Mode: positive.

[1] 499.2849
57.070 5 C4H9+
67.055 6 C5H7+
69.070 16 C5H9+
81.070 32 C6H9+
95.049 6 C6H7O+
95.086 25 C7H11+
105.034 100 C7H5O+
109.101 7 C8H13+
113.060 13 C6H9O2+
114.063 5
125.096 5 C8H13O+
137.133 9 C10H17+
183.063 6
231.065 7 C13H11O4+
249.076 5
256.163 5
257.164 5
285.113 7 C17H17O4+
309.112 21 C19H17O4+ loss of C14H22
345.149 6 C23H21O3+ loss of C10H18O
363.160 41 C23H23O4+ loss of C10H16
499.288 10 C33H39O4+ precursor
Assignment: Ion formula probably C33H39O4+. Estimated probability 0.54. tR 7.5 min.

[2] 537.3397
153.052 3 C6H10NaO3+
171.063 1
265.178 7 C14H26NaO3+
295.152 43 C14H24NaO5+
383.169 2
407.277 32 C22H40NaO5+ loss of C6H10O3
537.340 100 C28H50NaO8+ precursor
Assignment: C28H50NaO8+; most likely C28H50O8 as [M+Na]+. No structure assigned. Estimated probability 0.95. tR 7.5 min.

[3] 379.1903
105.034 100 C7H5O+
163.039 3
177.018 6 C9H5O4+
195.029 14
219.102 15 C13H15O3+ loss of C11H12O
255.065 18 C15H11O4+ loss of C9H16
379.191 11 C24H27O4+ precursor
Assignment: Ion formula probably C24H27O4+. Estimated probability 0.87. tR 7.6 min.

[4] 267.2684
55.055 5 C4H7+
57.070 100 C4H9+
67.055 18 C5H7+
69.070 14 C5H9+ loss of C13H26O
71.086 13 C5H11+ loss of C13H24O
81.070 26 C6H9+ loss of C12H26O
83.086 16 C6H11+ loss of C12H24O
95.086 27 C7H11+ loss of C11H24O
97.101 11 C7H13+ loss of C11H22O
101.096 4
109.101 29 C8H13+ loss of C10H22O
111.117 6 C8H15+ loss of C10H20O
123.117 10
127.112 42 C8H15O+ loss of C10H20
137.132 7 C10H17+ loss of C8H18O
141.127 5 C9H17O+ loss of C9H18
151.148 4 C11H19+ loss of C7H16O
155.143 3
249.258 7 C18H33+ loss of H2O
267.268 12 C18H35O+ precursor
Assignment: Ion formula C18H35O+; adduct and structure open. Class: Fatty Acyls. Estimated probability 1.00. tR 7.6 min.

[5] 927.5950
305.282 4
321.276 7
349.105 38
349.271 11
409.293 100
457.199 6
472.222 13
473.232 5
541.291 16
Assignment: Unknown. tR 7.5 min.

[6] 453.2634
105.033 3
177.018 8 C9H5O4+
195.029 46 C9H7O5+
255.065 100 C15H11O4+ loss of C13H26O
311.128 70 C19H19O4+ loss of C9H18O
379.190 30 C24H27O4+ loss of C4H10O
Assignment: Ion formula C28H37O5+; adduct and structure open. Class: Benzene and substituted derivatives. Estimated probability 0.91. tR 7.6 min.

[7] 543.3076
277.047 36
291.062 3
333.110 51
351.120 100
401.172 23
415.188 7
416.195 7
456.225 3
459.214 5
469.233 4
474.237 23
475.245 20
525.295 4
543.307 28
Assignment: Unassigned. tR 7.6 min.

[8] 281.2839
55.055 18 C4H7+
57.070 17 C4H9+
67.055 44 C5H7+
69.070 43 C5H9+
71.049 5 C4H7O+
71.086 9 C5H11+
81.070 74 C6H9+
83.086 41 C6H11+ loss of C13H26O
85.065 6 C5H9O+ loss of C14H28
85.101 6 C6H13+ loss of C13H24O
95.086 100 C7H11+ loss of C12H26O
97.101 38 C7H13+ loss of C12H24O
99.081 3
109.101 56 C8H13+ loss of C11H24O
111.117 16 C8H15+ loss of C11H22O
123.117 26
125.132 4 C9H17+ loss of C10H20O
137.132 11 C10H17+ loss of C9H20O
151.148 5 C11H19+ loss of C8H18O
165.164 3
263.273 7 C19H35+ loss of H2O
281.284 7 C19H37O+ precursor
Assignment: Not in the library, but it fragments like FOH 18:2 offset by +14.0157 = +CH2. (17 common, 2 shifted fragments) That gives C19H36O ([M+H]+). Probably one more CH2 (methylated form or homolog); the site is not known. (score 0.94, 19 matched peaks). tR 7.5 min.

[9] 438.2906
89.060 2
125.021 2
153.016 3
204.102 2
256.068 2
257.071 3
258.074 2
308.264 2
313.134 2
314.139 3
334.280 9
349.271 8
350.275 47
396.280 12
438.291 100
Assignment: No confident match or formula. tR 7.6 min.

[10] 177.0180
53.039 9
55.018 3
81.034 76
99.008 10
109.028 100
121.028 6 C7H5O2+ loss of C2O2
131.013 4
149.023 5 C8H5O3+ loss of CO
167.034 4
177.018 32 C9H5O4+ precursor
Assignment: Ion formula C9H5O4+; adduct and structure open. Estimated probability 0.99. tR 7.6 min.

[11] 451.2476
105.033 15 C7H5O+
177.018 10 C9H5O4+
195.029 20 C9H7O5+
231.065 12 C13H11O4+
249.076 9 C13H13O5+
255.065 48 C15H11O4+ loss of C13H24O
309.112 18 C19H17O4+ loss of C9H18O
327.123 100 C19H19O5+ loss of C9H16
433.237 8 C28H33O4+ loss of H2O
Assignment: Ion formula probably C28H35O5+. Class: Benzene and substituted derivatives. Estimated probability 0.86. tR 7.6 min.

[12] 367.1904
177.018 24 C9H5O4+ loss of C14H22
195.029 41
233.081 4 C13H13O4+ loss of C10H14
255.065 97 C15H11O4+ loss of C8H16
297.279 7
311.128 100 C19H19O4+ loss of C4H8
367.190 5 C23H27O4+ precursor
Assignment: C23H27O4+; most likely C23H26O4 as [M+H]+. No structure assigned. Class: Benzene and substituted derivatives. Estimated probability 0.95. tR 7.6 min.
Candidates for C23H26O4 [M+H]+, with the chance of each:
- 0.45 Clusiaphenone B, CC(C)=CCc1c(O)c(CC=C(C)C)c(O)c(C(=O)c2ccccc2)c1O
- 0.55 none of these

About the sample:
Source given for the study: environmental samples
Acquired on: Q Exactive
Study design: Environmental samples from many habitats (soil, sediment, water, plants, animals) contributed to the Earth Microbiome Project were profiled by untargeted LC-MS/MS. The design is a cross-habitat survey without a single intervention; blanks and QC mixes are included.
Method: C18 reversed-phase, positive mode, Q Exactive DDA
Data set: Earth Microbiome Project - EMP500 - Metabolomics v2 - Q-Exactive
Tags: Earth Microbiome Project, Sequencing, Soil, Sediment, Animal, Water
